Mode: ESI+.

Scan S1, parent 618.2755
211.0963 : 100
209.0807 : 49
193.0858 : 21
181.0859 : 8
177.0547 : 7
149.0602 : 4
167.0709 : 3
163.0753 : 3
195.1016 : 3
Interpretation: Ion C28H44NO14+, likely [M+NH4]+ of C28H40O14; structure open. Class: Lignan glycosides. Estimated probability 1.00. RT 4.3 min.
Chance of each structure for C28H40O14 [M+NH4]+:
  COc1cc(C(OC2OC(CO)C(O)C(O)C2O)C(CO)Oc2c(OC)cc(CCCO)cc2OC)cc(OC)c1O (in silico): 6%
  COc1cc(CCCO)cc(OC)c1OC(CO)C(O)c1cc(OC)c(OC2OC(CO)C(O)C(O)C2O)c(OC)c1 (in silico): 4%
  COc1cc(C(O)C(COC2OC(CO)C(O)C(O)C2O)Oc2c(OC)cc(CCCO)cc2OC)cc(OC)c1O (in silico): 3%
  not listed: 87%
Peak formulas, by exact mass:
  177.0547 = C10H9O3+
  181.0859 = C10H13O3+
  193.0858 = C11H13O3+
  209.0807 = C11H13O4+
  211.0963 = C11H15O4+

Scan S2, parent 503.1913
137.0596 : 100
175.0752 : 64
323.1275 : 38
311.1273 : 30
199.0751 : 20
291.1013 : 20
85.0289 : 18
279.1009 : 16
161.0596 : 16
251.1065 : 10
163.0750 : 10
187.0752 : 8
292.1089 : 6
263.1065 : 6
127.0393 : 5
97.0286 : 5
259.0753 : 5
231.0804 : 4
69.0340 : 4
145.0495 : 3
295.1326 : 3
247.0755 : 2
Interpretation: Composition C26H31O10+; not identified further. Estimated probability 1.00. RT 4.8 min.
Peak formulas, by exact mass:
  85.0289 = C4H5O2+
  97.0286 = C5H5O2+
  127.0393 = C6H7O3+
  137.0596 = C8H9O2+
  161.0596 = C10H9O2+
  163.0750 = C10H11O2+
  175.0752 = C11H11O2+
  187.0752 = C12H11O2+
  199.0751 = C13H11O2+
  251.1065 = C17H15O2+
  259.0753 = C18H11O2+
  263.1065 = C18H15O2+
  279.1009 = C18H15O3+
  291.1013 = C19H15O3+
  311.1273 = C19H19O4+
  323.1275 = C20H19O4+

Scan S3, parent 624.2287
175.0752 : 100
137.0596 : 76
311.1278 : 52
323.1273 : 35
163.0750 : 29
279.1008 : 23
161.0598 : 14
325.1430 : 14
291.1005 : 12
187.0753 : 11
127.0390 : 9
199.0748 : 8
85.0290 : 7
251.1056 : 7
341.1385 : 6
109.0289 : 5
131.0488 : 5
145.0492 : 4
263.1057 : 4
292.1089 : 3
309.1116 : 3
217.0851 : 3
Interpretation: Ion C29H38NO14+, likely [M+NH4]+ of C29H34O14; structure open. Class: 2-arylbenzofuran flavonoids. Estimated probability 0.98. RT 5.0 min.
Peak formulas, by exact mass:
  85.0290 = C4H5O2+
  109.0289 = C6H5O2+
  127.0390 = C6H7O3+
  131.0488 = C9H7O+
  137.0596 = C8H9O2+
  145.0492 = C6H9O4+
  161.0598 = C10H9O2+
  163.0750 = C10H11O2+
  175.0752 = C11H11O2+
  187.0753 = C12H11O2+
  199.0748 = C13H11O2+
  251.1056 = C17H15O2+
  279.1008 = C18H15O3+
  291.1005 = C19H15O3+
  311.1278 = C19H19O4+
  323.1273 = C20H19O4+
  325.1430 = C20H21O4+
  341.1385 = C20H21O5+

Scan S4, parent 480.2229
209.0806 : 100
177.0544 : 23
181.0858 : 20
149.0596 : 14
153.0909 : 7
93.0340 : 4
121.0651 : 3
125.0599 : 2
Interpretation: Ion C24H34NO9+, likely [M+NH4]+ of C24H30O9; structure open. Estimated probability 0.97. RT 4.1 min.
Peak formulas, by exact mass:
  93.0340 = C6H5O+
  149.0596 = C9H9O2+
  153.0909 = C9H13O2+
  177.0544 = C10H9O3+
  181.0858 = C10H13O3+
  209.0806 = C11H13O4+

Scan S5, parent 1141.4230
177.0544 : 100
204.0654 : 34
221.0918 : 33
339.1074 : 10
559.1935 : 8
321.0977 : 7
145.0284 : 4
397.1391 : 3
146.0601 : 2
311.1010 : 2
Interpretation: Unassigned. RT 4.2 min.

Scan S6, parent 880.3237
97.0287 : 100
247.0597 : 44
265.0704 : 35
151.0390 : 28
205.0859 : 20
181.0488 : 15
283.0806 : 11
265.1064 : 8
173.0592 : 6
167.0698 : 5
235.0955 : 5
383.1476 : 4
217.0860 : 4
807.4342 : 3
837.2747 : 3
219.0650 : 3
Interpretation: Unassigned. RT 5.1 min.

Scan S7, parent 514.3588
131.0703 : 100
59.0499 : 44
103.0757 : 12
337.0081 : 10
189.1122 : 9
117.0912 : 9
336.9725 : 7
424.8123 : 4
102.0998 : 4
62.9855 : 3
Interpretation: Ion C24H52NO10+, likely [M+NH4]+ of C24H48O10; structure open. Estimated probability 0.97. RT 6.8 min.
Chance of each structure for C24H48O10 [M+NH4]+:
  CC(O)COC(C)COC(C)COC(C)COC(C)COC(C)COC(C)COC(C)C(=O)O (in silico): 16%
  CC(O)COC(C)COC(C)COC(C)C(=O)OC(C)COC(C)COC(C)COC(C)CO: 8%
  CC(O)COC(C)COC(C)COC(C)COC(C)COC(C)COC(C)COCCC(=O)O: 4%
  not listed: 72%
Peak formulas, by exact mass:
  59.0499 = C3H7O+
  103.0757 = C5H11O2+
  117.0912 = C6H13O2+
  131.0703 = C6H11O3+
  189.1122 = C9H17O4+

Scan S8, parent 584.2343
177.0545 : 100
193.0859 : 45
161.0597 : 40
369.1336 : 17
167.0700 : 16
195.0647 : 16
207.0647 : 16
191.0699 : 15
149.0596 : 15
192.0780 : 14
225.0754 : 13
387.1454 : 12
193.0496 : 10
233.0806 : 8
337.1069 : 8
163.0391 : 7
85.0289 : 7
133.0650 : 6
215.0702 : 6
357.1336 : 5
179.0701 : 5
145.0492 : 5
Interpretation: Ion C27H38NO13+, likely [M+NH4]+ of C27H34O13; structure open. Class: Benzodioxanes. Estimated probability 1.00. RT 4.5 min.
Chance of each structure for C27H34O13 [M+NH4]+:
  COc1cc(C=CCO)cc2c1OC(CO)C(c1cc(OC)c(OC3OC(CO)C(O)C(O)C3O)c(OC)c1)O2 (in silico): 15%
  not listed: 85%
Peak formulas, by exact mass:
  85.0289 = C4H5O2+
  133.0650 = C9H9O+
  145.0492 = C6H9O4+
  149.0596 = C9H9O2+
  161.0597 = C10H9O2+
  163.0391 = C9H7O3+
  167.0700 = C9H11O3+
  177.0545 = C10H9O3+
  179.0701 = C10H11O3+
  191.0699 = C11H11O3+
  192.0780 = C11H12O3+•
  193.0496 = C10H9O4+
  193.0859 = C11H13O3+
  195.0647 = C10H11O4+
  207.0647 = C11H11O4+
  215.0702 = C13H11O3+
  225.0754 = C11H13O5+
  233.0806 = C13H13O4+
  357.1336 = C20H21O6+
  387.1454 = C21H23O7+

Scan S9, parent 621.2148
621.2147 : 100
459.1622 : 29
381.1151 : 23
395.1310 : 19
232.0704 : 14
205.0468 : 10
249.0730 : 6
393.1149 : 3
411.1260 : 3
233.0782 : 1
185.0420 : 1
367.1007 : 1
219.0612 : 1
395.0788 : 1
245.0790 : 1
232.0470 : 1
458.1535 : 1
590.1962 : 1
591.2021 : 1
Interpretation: Ion C28H38NaO14+, likely [M+Na]+ of C28H38O14; structure open. Class: Lignan glycosides. Estimated probability 0.99. RT 4.2 min.
Chance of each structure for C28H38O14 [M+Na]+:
  COc1cc(C=CCO)cc(OC)c1OC(CO)C(O)c1cc(OC)c(OC2OC(CO)C(O)C(O)C2O)c(OC)c1: 44%
  COc1cc(C(O)C(COC2OC(CO)C(O)C(O)C2O)Oc2c(OC)cc(CC=CO)cc2OC)cc(OC)c1O: 4%
  COc1cc(OC(CO)C(O)c2cc(OC)c(OC3OC(CO)C(O)C(O)C3O)c(OC)c2)c(OC)cc1C=CCO: 4%
  not listed: 48%
Peak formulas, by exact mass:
  205.0468 = C9H10NaO4+
  232.0704 = C11H13NaO4+•
  233.0782 = C11H14NaO4+
  249.0730 = C11H14NaO5+
  381.1151 = C16H22NaO9+
  393.1149 = C17H22NaO9+
  395.1310 = C17H24NaO9+
  411.1260 = C17H24NaO10+
  459.1622 = C22H28NaO9+
  621.2147 = C28H38NaO14+ (precursor)

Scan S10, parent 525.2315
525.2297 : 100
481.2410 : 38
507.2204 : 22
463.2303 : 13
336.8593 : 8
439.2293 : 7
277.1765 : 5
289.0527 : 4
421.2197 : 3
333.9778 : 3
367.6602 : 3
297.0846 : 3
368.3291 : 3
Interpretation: Ion C24H38NaO11+, likely [M+Na]+ of C24H38O11; structure open. Estimated probability 0.93. RT 5.4 min.
Peak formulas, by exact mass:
  277.1765 = C15H26NaO3+
  289.0527 = C9H14NaO9+
  421.2197 = C21H34NaO7+
  439.2293 = C21H36NaO8+ (C3H2O3 lost)
  463.2303 = C23H36NaO8+ (CH2O3 lost)
  481.2410 = C23H38NaO9+ (CO2 lost)
  507.2204 = C24H36NaO10+ (H2O lost)
  525.2297 = C24H38NaO11+ (precursor)

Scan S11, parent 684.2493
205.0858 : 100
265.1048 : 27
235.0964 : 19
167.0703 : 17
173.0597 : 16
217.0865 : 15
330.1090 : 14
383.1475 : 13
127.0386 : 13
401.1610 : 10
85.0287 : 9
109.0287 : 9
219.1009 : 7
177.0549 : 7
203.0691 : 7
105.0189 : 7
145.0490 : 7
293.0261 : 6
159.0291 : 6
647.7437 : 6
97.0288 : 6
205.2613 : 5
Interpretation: Ion C31H42NO16+, likely [M+NH4]+ of C31H38O16; structure open. Class: Lignan glycosides. Estimated probability 0.97. RT 4.9 min.
Chance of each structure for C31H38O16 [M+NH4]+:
  COc1cc(C2OCC3C(c4cc(OC)c(OC5OC(COC(=O)CC(=O)O)C(O)C(O)C5O)c(OC)c4)OCC23)cc(OC)c1O (in silico): 22%
  not listed: 78%
Peak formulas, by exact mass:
  85.0287 = C4H5O2+
  97.0288 = C5H5O2+
  105.0189 = C3H5O4+
  109.0287 = C6H5O2+
  127.0386 = C6H7O3+
  145.0490 = C6H9O4+
  159.0291 = C6H7O5+
  167.0703 = C9H11O3+
  173.0597 = C11H9O2+
  177.0549 = C10H9O3+
  205.0858 = C12H13O3+
  217.0865 = C13H13O3+
  219.1009 = C13H15O3+
  235.0964 = C13H15O4+
  330.1090 = C18H18O6+•
  383.1475 = C22H23O6+
  401.1610 = C22H25O7+

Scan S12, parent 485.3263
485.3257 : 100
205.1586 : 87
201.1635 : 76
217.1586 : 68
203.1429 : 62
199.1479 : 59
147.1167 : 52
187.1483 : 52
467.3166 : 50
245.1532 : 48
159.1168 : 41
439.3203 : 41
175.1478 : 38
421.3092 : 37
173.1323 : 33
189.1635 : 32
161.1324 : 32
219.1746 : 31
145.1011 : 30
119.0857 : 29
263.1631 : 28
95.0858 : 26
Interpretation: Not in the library, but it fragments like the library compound (C=C(C)C1CCC2(C(=O)O)CCC3(C)C(CCC4C5(C)CCC(=O)C(C)(C)C5C(O)CC43C)C12) offset by +13.9793 = +O -H2. (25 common, 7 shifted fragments) Ion C30H45O5+, neutral C30H44O5. Treat the relationship as a lead only. RT 5.0 min.
Peak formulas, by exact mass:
  95.0858 = C7H11+
  119.0857 = C9H11+
  145.1011 = C11H13+
  147.1167 = C11H15+
  159.1168 = C12H15+
  161.1324 = C12H17+
  173.1323 = C13H17+
  175.1478 = C13H19+
  187.1483 = C14H19+
  189.1635 = C14H21+
  199.1479 = C15H19+
  201.1635 = C15H21+
  203.1429 = C14H19O+
  205.1586 = C14H21O+
  217.1586 = C15H21O+
  219.1746 = C15H23O+
  245.1532 = C16H21O2+
  421.3092 = C29H41O2+ (CH2O2 + H2O lost)
  467.3166 = C30H43O4+ (H2O lost)
  485.3257 = C30H45O5+ (precursor)

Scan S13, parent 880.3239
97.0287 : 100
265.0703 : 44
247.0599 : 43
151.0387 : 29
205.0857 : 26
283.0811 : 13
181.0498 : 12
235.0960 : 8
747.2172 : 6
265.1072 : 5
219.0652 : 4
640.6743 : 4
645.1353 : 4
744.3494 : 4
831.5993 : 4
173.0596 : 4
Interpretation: Unassigned. RT 5.1 min.

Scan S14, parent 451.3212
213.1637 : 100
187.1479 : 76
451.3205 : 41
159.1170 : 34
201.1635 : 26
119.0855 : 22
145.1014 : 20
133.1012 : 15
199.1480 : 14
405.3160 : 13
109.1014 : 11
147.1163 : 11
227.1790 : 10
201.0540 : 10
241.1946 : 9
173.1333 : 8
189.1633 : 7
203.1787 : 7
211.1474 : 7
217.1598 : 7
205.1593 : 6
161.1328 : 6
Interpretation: Composition C30H43O3+; not identified further. Estimated probability 1.00. RT 5.1 min.
Peak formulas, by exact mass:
  109.1014 = C8H13+
  119.0855 = C9H11+
  133.1012 = C10H13+
  145.1014 = C11H13+
  147.1163 = C11H15+
  159.1170 = C12H15+
  161.1328 = C12H17+
  173.1333 = C13H17+
  187.1479 = C14H19+
  189.1633 = C14H21+
  199.1480 = C15H19+
  201.0540 = C12H9O3+
  201.1635 = C15H21+
  203.1787 = C15H23+
  205.1593 = C14H21O+
  211.1474 = C16H19+
  213.1637 = C16H21+
  217.1598 = C15H21O+
  227.1790 = C17H23+
  241.1946 = C18H25+
  405.3160 = C29H41O+ (CH2O2 lost)
  451.3205 = C30H43O3+ (precursor)

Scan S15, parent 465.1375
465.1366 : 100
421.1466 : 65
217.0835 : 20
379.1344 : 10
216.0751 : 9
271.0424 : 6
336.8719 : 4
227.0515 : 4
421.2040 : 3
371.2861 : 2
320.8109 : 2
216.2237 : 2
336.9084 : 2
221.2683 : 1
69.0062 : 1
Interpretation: Ion C20H26NaO11+, likely [M+Na]+ of C20H26O11; structure open. Estimated probability 0.96. RT 5.4 min.
Chance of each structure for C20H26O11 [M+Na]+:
  CC=Cc1cc(OC)c(OC2OC(COC(=O)CC(=O)O)C(O)C(O)C2O)c(OC)c1 (in silico): 18%
  not listed: 82%
Peak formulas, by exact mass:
  216.0751 = C11H13NaO3+•
  217.0835 = C11H14NaO3+
  271.0424 = C9H12NaO8+
  421.1466 = C19H26NaO9+ (CO2 lost)
  465.1366 = C20H26NaO11+ (precursor)

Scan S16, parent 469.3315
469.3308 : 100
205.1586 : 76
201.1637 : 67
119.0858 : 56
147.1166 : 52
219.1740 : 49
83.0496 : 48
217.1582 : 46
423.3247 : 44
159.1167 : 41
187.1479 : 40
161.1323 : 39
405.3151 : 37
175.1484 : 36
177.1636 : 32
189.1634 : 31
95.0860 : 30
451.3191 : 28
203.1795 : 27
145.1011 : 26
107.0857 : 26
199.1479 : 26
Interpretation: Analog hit: Asiatic Acid | CC1CCC2(C(=O)O)CCC3(C)C(=CCC4C5(C)CC(O)C(O)C(C)(CO)C5CCC43C)C2C1C | [M+H-H2O]+ | delta -2.0157 | -H2. 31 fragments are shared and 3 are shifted. That gives C30H45O4+. The scaffold is a hypothesis. RT 5.0 min.
Peak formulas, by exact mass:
  95.0860 = C7H11+
  107.0857 = C8H11+
  119.0858 = C9H11+
  145.1011 = C11H13+
  147.1166 = C11H15+
  159.1167 = C12H15+
  161.1323 = C12H17+
  175.1484 = C13H19+
  177.1636 = C13H21+
  187.1479 = C14H19+
  189.1634 = C14H21+
  199.1479 = C15H19+
  201.1637 = C15H21+
  203.1795 = C15H23+
  205.1586 = C14H21O+
  217.1582 = C15H21O+
  219.1740 = C15H23O+
  405.3151 = C29H41O+ (CH2O2 + H2O lost)
  423.3247 = C29H43O2+ (CH2O2 lost)
  451.3191 = C30H43O3+ (H2O lost)
  469.3308 = C30H45O4+ (precursor)

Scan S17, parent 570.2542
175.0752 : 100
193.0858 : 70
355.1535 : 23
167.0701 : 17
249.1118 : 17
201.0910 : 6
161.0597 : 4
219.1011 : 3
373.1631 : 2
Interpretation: Ion C27H40NO12+, likely [M+NH4]+ of C27H36O12; structure open. Estimated probability 0.99. RT 4.3 min.
Peak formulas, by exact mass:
  161.0597 = C10H9O2+
  167.0701 = C9H11O3+
  175.0752 = C11H11O2+
  193.0858 = C11H13O3+
  201.0910 = C13H13O2+
  249.1118 = C14H17O4+

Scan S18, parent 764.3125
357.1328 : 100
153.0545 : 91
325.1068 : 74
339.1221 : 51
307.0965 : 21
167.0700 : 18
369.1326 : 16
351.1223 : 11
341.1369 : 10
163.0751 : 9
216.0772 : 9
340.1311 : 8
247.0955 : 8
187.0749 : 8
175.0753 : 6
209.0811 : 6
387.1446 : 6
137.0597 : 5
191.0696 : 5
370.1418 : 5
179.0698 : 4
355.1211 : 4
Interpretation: Ion C37H50NO16+, likely [M+NH4]+ of C37H46O16; structure open. Class: 2-arylbenzofuran flavonoids. Estimated probability 0.97. RT 4.8 min.
Chance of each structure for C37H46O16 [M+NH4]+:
  COc1cc(C(O)C(CO)Oc2c(OC)cc(C3Oc4c(OC)cc(C=CCO)cc4C3COC3OC(CO)C(O)C(O)C3O)cc2OC)ccc1O: 12%
  COc1cc(C(O)C(CO)Oc2c(OC)cc(C3Oc4c(OC)cc(C=CCO)cc4C3CO)cc2OC)ccc1OC1OC(CO)C(O)C(O)C1O (in silico): 3%
  not listed: 85%
Peak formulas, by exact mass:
  137.0597 = C8H9O2+
  153.0545 = C8H9O3+
  163.0751 = C10H11O2+
  167.0700 = C9H11O3+
  175.0753 = C11H11O2+
  179.0698 = C10H11O3+
  187.0749 = C12H11O2+
  191.0696 = C11H11O3+
  209.0811 = C11H13O4+
  247.0955 = C14H15O4+
  307.0965 = C19H15O4+
  325.1068 = C19H17O5+
  339.1221 = C20H19O5+
  341.1369 = C20H21O5+
  351.1223 = C21H19O5+
  357.1328 = C20H21O6+
  369.1326 = C21H21O6+
  387.1446 = C21H23O7+

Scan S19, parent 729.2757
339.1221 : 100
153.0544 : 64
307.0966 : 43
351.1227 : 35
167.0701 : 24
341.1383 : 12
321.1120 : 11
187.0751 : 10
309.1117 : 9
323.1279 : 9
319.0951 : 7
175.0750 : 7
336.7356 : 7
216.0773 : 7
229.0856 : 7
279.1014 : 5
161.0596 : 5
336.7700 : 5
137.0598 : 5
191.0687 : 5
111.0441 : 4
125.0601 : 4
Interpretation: Composition C37H45O15+; not identified further. Estimated probability 0.92. RT 4.7 min.
Peak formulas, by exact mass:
  111.0441 = C6H7O2+
  125.0601 = C7H9O2+
  137.0598 = C8H9O2+
  153.0544 = C8H9O3+
  161.0596 = C10H9O2+
  167.0701 = C9H11O3+
  175.0750 = C11H11O2+
  187.0751 = C12H11O2+
  229.0856 = C14H13O3+
  279.1014 = C18H15O3+
  307.0966 = C19H15O4+
  309.1117 = C19H17O4+
  321.1120 = C20H17O4+
  323.1279 = C20H19O4+
  339.1221 = C20H19O5+
  341.1383 = C20H21O5+
  351.1227 = C21H19O5+

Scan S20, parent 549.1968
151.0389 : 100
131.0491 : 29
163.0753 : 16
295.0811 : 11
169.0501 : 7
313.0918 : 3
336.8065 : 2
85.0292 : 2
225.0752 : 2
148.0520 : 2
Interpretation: Tentative composition C27H33O12+. Estimated probability 0.86. RT 4.6 min.
Peak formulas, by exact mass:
  131.0491 = C9H7O+
  151.0389 = C8H7O3+
  163.0753 = C10H11O2+
  169.0501 = C8H9O4+
  295.0811 = C14H15O7+

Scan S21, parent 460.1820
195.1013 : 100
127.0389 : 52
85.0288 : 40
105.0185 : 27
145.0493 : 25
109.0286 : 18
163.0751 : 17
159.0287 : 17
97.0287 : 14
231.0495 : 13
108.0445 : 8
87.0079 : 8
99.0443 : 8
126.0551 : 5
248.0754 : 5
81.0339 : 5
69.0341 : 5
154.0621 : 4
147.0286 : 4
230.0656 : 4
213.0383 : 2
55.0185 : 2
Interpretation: Ion C20H30NO11+, likely [M+NH4]+ of C20H26O11; structure open. Estimated probability 1.00. RT 5.4 min.
Chance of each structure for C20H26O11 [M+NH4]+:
  C=CCc1cc(OC)c(OC2OC(COC(=O)CC(=O)O)C(O)C(O)C2O)c(OC)c1 (in silico): 11%
  not listed: 89%
Peak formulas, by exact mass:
  69.0341 = C4H5O+
  81.0339 = C5H5O+
  85.0288 = C4H5O2+
  87.0079 = C3H3O3+
  97.0287 = C5H5O2+
  99.0443 = C5H7O2+
  105.0185 = C3H5O4+
  109.0286 = C6H5O2+
  127.0389 = C6H7O3+
  145.0493 = C6H9O4+
  159.0287 = C6H7O5+
  163.0751 = C10H11O2+
  195.1013 = C11H15O3+
  231.0495 = C9H11O7+
  248.0754 = C9H14NO7+

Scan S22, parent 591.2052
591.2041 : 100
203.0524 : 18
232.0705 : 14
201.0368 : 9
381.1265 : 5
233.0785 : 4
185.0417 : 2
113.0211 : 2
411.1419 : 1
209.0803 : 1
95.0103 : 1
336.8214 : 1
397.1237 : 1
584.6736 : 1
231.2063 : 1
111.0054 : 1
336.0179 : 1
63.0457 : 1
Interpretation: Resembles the [M+Na]+ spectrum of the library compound (COc1ccc(C(OC2OC(CO)C(O)C(O)C2O)C(CO)Oc2ccc(C=CCO)cc2OC)cc1O, m/z 561.1942); the precursor differs by +CH2O. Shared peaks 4, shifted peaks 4. Formula C27H36O13, [M+Na]+. The formula is firmer than the structure. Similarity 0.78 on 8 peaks. RT 4.3 min.
Peak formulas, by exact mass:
  113.0211 = C3H6NaO3+
  185.0417 = C6H10NaO5+
  201.0368 = C6H10NaO6+
  203.0524 = C6H12NaO6+
  209.0803 = C11H13O4+
  232.0705 = C11H13NaO4+•
  411.1419 = C21H24NaO7+
  591.2041 = C27H36NaO13+ (precursor)

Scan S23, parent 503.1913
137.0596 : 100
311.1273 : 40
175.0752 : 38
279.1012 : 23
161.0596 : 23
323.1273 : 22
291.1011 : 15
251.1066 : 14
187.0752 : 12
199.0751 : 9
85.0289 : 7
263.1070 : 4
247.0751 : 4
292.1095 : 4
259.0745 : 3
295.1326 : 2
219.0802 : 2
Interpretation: Composition C26H31O10+; not identified further. Estimated probability 1.00. RT 4.4 min.
Peak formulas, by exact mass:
  85.0289 = C4H5O2+
  137.0596 = C8H9O2+
  161.0596 = C10H9O2+
  175.0752 = C11H11O2+
  187.0752 = C12H11O2+
  199.0751 = C13H11O2+
  247.0751 = C17H11O2+
  251.1066 = C17H15O2+
  263.1070 = C18H15O2+
  279.1012 = C18H15O3+
  291.1011 = C19H15O3+
  311.1273 = C19H19O4+
  323.1273 = C20H19O4+

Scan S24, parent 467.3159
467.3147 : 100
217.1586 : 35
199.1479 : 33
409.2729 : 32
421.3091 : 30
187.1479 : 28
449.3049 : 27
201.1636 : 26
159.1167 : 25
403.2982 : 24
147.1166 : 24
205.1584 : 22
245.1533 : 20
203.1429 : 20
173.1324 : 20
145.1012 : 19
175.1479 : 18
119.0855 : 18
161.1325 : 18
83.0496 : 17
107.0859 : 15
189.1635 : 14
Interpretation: Composition C30H43O4+; not identified further. Class: Prenol lipids. Estimated probability 1.00. RT 5.0 min.
Peak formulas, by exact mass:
  83.0496 = C5H7O+
  107.0859 = C8H11+
  119.0855 = C9H11+
  145.1012 = C11H13+
  147.1166 = C11H15+
  159.1167 = C12H15+
  161.1325 = C12H17+
  173.1324 = C13H17+
  175.1479 = C13H19+
  187.1479 = C14H19+
  189.1635 = C14H21+
  199.1479 = C15H19+
  201.1636 = C15H21+
  203.1429 = C14H19O+
  205.1584 = C14H21O+
  217.1586 = C15H21O+
  245.1533 = C16H21O2+
  403.2982 = C29H39O+ (CH2O2 + H2O lost)
  409.2729 = C27H37O3+ (C3H6O lost)
  421.3091 = C29H41O2+ (CH2O2 lost)
  449.3049 = C30H41O3+ (H2O lost)
  467.3147 = C30H43O4+ (precursor)

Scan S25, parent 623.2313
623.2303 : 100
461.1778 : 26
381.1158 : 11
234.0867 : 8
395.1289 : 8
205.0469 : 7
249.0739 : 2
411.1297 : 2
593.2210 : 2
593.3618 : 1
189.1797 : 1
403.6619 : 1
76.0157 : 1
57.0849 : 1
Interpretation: Ion C28H40NaO14+, likely [M+Na]+ of C28H40O14; structure open. Class: Lignan glycosides. Estimated probability 0.99. RT 4.3 min.
Chance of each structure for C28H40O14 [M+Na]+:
  COc1cc(CCCO)cc(OC)c1OC(CO)C(O)c1cc(OC)c(OC2OC(CO)C(O)C(O)C2O)c(OC)c1 (in silico): 16%
  not listed: 84%
Peak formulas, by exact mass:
  205.0469 = C9H10NaO4+
  234.0867 = C11H15NaO4+•
  249.0739 = C11H14NaO5+
  381.1158 = C16H22NaO9+
  411.1297 = C19H23O10+
  461.1778 = C22H30NaO9+
  593.2210 = C27H38NaO13+ (CH2O lost)
  623.2303 = C28H40NaO14+ (precursor)

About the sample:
Species: Pachystachys lutea
Instrument: Orbitrap Fusion
Sample: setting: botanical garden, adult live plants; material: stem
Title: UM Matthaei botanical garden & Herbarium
